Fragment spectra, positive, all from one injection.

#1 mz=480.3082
dominant (> 60 %):
339.2885 [C21H39O3+ loss of C2H8NO4P]
major (25–60 %):
462.2976 [C23H45NO6P+ loss of H2O]
minor (5–25 %):
184.0711, 308.2934
trace (≤ 5 %):
83.0858, 86.0966, 104.1085, 124.9989, 155.0103, 166.0628, 181.0274, 240.0975, 265.2524, 419.2557 [C21H40O6P+ loss of C2H7NO], 478.7902
Interpretation: Composition C23H47NO7P+; not identified further. Likely class: Glycerophospholipids. (p = 1.00). Elutes at 1.9 min.

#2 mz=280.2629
dominant (> 60 %):
263.2372 [C18H31O+ loss of NH3], 280.2649 [C18H34NO+ precursor]
major (25–60 %):
150.0242, 245.2265 [C18H29+ loss of H2O + NH3]
minor (5–25 %):
67.0542 [C5H7+], 69.0726, 81.0707 [C6H9+ loss of C12H25NO], 95.0849 [C7H11+ loss of C11H23NO], 98.9748, 99.9789, 119.0854 [C9H11+ loss of C9H23NO], 121.1010 [C9H13+ loss of C9H21NO], 123.1174 [C9H15+ loss of C9H19NO], 133.0974, 149.0227, 159.9976, 170.1559, 175.1509, 177.0112, 179.1791 [C13H23+ loss of C5H11NO], 201.0443, 202.0513
Interpretation: Composition C18H34NO+; not identified further. (p = 0.99). Elutes at 2.2 min.

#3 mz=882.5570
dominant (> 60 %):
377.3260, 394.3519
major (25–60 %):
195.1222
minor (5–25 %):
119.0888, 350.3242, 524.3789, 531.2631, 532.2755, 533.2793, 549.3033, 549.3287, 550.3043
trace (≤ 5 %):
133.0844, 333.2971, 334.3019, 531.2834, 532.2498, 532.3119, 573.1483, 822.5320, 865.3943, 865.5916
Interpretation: No confident match or formula. Elutes at 2.3 min.

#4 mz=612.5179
dominant (> 60 %):
577.4818 [C36H65O5+ loss of H2O + NH3], 595.4925 [C36H67O6+ loss of NH3]
major (25–60 %):
559.4709 [C36H63O4+ loss of 2 H2O + NH3]
minor (5–25 %):
279.2327 [C18H31O2+], 297.2421 [C18H33O3+], 315.2548 [C18H35O4+], 391.3573 [C26H47O2+], 405.3728 [C27H49O2+], 435.3475, 612.5158 [C36H70NO6+ precursor]
trace (≤ 5 %):
185.1186, 263.2357, 277.2180, 281.2480, 317.2695, 375.3648, 403.3558, 417.3367, 421.3659, 463.3751, 523.4478, 541.4609 [C36H61O3+ loss of H9NO3]
Interpretation: C36H70NO6+; most likely C36H66O6 as [M+NH4]+. No structure assigned. (p = 0.86). Elutes at 2.4 min.

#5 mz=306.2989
dominant (> 60 %):
107.0706 [C4H11O3+ loss of C13H29N]
major (25–60 %):
89.0604, 289.2749 [C17H37O3+ loss of NH3]
minor (5–25 %):
306.2985 [C17H40NO3+ precursor]
trace (≤ 5 %):
57.0707, 63.0487, 71.0868, 109.0383, 113.0598, 289.1862
Interpretation: C17H40NO3+; most likely C17H36O3 as [M+NH4]+. No structure assigned. (p = 0.95). Elutes at 2.4 min.
Chance of each structure for C17H36O3 [M+NH4]+: 2-(2-tridecoxyethoxy)ethanol, CCCCCCCCCCCCCOCCOCCO: 0.44; 2-[2-(11-methyldodecoxy)ethoxy]ethanol, CC(C)CCCCCCCCCCOCCOCCO: 0.03; something else: 0.53

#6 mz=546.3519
dominant (> 60 %):
487.2797 [C23H45NaO7P+ loss of C3H9N], 546.3521 [C26H54NNaO7P+ precursor]
minor (5–25 %):
104.1074 [C5H14NO+], 341.3049 [C21H41O3+]
trace (≤ 5 %):
86.0971, 146.9813 [C2H5NaO4P+], 443.2527 [C21H41NaO6P+ loss of C5H13NO], 544.6021
Interpretation: C26H54NO7P, seen as [M+Na]+: LPC 18:0. (lysophosphatidylcholine). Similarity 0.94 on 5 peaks. Elutes at 2.5 min.

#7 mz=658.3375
dominant (> 60 %):
641.3145 [C35H39F2N8O2+ loss of NH3]
minor (5–25 %):
582.2427, 583.2532 [C32H31F2N7O2+•], 584.2523, 585.2571 [C31H31F2N8O2+ loss of C4H11N], 639.3055, 640.3093, 658.3406 [C35H42F2N9O2+ precursor]
trace (≤ 5 %):
339.0272, 395.1035, 473.1165, 526.1764, 527.1939, 528.1862, 529.1783, 581.2404, 585.3149, 637.3056, 638.2916, 638.3101, 639.3277, 640.3381
Interpretation: Precursor ion composition C35H42F2N9O2+; no structure assigned. Elutes at 2.7 min.

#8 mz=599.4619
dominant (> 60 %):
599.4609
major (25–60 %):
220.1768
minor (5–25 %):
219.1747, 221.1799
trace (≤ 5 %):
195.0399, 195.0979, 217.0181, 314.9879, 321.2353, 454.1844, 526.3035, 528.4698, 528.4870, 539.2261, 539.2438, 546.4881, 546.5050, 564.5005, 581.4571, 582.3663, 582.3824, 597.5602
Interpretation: No confident match or formula. Elutes at 3.4 min.

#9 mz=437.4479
dominant (> 60 %):
100.1124 [C6H14N+]
major (25–60 %):
377.2893, 437.4453 [C28H57N2O+ precursor]
minor (5–25 %):
83.0852 [C6H11+], 395.3000, 420.3187
trace (≤ 5 %):
59.0627, 83.1084, 98.9717, 149.0217, 195.0323, 256.9619, 274.9676, 317.0213, 375.2723, 376.2882, 419.3905
Interpretation: C28H57N2O+; most likely C28H56N2O as [M+H]+. No structure assigned. (p = 0.94). Elutes at 4.6 min.

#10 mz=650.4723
dominant (> 60 %):
650.4758 [C34H69NO8P+ precursor]
major (25–60 %):
184.0733 [C5H15NO4P+]
minor (5–25 %):
605.3167
trace (≤ 5 %):
124.9988, 149.0251, 312.3220, 313.1400 [C12H26O7P+], 399.1505, 467.4038, 590.2728, 633.3082, 633.5121
Interpretation: Fragments are those of a phosphatidylcholine. Mass fits PC 26:0, C34H68NO8P, as [M+H]+. Elutes at 4.7 min.

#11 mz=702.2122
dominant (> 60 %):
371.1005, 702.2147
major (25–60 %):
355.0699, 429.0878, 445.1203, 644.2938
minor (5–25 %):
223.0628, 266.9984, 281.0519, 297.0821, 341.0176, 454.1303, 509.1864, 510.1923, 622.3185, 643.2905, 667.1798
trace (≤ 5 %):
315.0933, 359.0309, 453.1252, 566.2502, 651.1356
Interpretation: Unknown. Elutes at 4.9 min.

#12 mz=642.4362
dominant (> 60 %):
625.4109 [C38H57O7+ loss of NH3]
major (25–60 %):
642.4404 [C38H60NO7+ precursor]
minor (5–25 %):
105.0702 [C8H9+], 385.2955 [C22H41O5+], 505.3549 [C30H49O6+ loss of C8H11NO]
trace (≤ 5 %):
383.2802, 519.3312 [C30H47O7+ loss of C8H13N], 607.4000, 625.3221
Interpretation: Ion formula probably C38H60NO7+. (p = 0.51). Elutes at 5.1 min.

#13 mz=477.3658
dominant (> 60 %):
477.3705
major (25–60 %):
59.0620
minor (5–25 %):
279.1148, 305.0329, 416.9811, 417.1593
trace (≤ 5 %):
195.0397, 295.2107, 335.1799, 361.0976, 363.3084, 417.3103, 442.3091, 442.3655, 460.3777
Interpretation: Unknown. Elutes at 5.1 min.

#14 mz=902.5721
dominant (> 60 %):
625.5180
major (25–60 %):
902.5779 [C47H85NO13P+ precursor]
minor (5–25 %):
885.5468 [C47H82O13P+ loss of NH3]
trace (≤ 5 %):
339.2915, 708.5739, 817.3168
Interpretation: Level 3: PI 38:5 | C47H81O13P | [M+NH4]+. Elutes at 5.5 min.

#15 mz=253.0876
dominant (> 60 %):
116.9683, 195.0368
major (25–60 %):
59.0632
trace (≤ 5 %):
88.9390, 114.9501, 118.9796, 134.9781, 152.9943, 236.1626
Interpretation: Not annotated. Elutes at 5.6 min.

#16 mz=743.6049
dominant (> 60 %):
743.5996 [C42H84N2O6P+ precursor]
major (25–60 %):
184.0731 [C5H15NO4P+], 602.5209
trace (≤ 5 %):
125.0000, 575.4999, 601.5175, 725.5952
Interpretation: SM 37:2;O2, C42H83N2O6P, [M+H]+; sphingomyelin by its class-specific fragments. Elutes at 6.5 min.

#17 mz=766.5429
dominant (> 60 %):
625.5194 [C41H69O4+ loss of C2H8NO4P]
major (25–60 %):
184.0735 [C5H15NO4P+]
minor (5–25 %):
339.2896 [C21H39O3+]
trace (≤ 5 %):
526.3289, 731.6069, 758.5692
Interpretation: Composition C43H77NO8P+; not identified further. Likely class: Glycerophospholipids. (p = 1.00). Elutes at 6.6 min.

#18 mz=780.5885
dominant (> 60 %):
758.5682, 759.5728
major (25–60 %):
184.0731 [C5H15NO4P+]
minor (5–25 %):
597.4825, 721.4775
trace (≤ 5 %):
185.0756, 575.5020, 760.5739
Interpretation: Level 4: C45H83NO7P+. Elutes at 6.6 min.

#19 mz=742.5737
dominant (> 60 %):
742.5709 [C42H81NO7P+ precursor]
major (25–60 %):
184.0730 [C5H15NO4P+]
minor (5–25 %):
601.5189 [C39H69O4+ loss of C3H12NO3P]
trace (≤ 5 %):
86.0976, 124.9998, 480.3445, 502.3286 [C26H49NO6P+], 740.1843
Interpretation: Level 3: PC O-34:3 | C42H80NO7P | [M+H]+. Elutes at 6.7 min.

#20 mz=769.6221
dominant (> 60 %):
184.0730 [C5H15NO4P+], 760.5836, 761.5869
minor (5–25 %):
185.0759
trace (≤ 5 %):
124.9993, 628.5367, 762.5888, 767.1153
Interpretation: Level 4: C44H86N2O6P+. Elutes at 6.8 min.

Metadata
Sample origin: Homo sapiens
Study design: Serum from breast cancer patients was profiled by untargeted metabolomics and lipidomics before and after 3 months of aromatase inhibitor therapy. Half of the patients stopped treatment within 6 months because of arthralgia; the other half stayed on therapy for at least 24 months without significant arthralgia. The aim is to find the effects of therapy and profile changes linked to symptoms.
This injection: treatment: before aromatase inhibitor therapy; method: positive mode; clinical group: stopped therapy within 6 months due to arthralgia; material: serum; time: baseline
Data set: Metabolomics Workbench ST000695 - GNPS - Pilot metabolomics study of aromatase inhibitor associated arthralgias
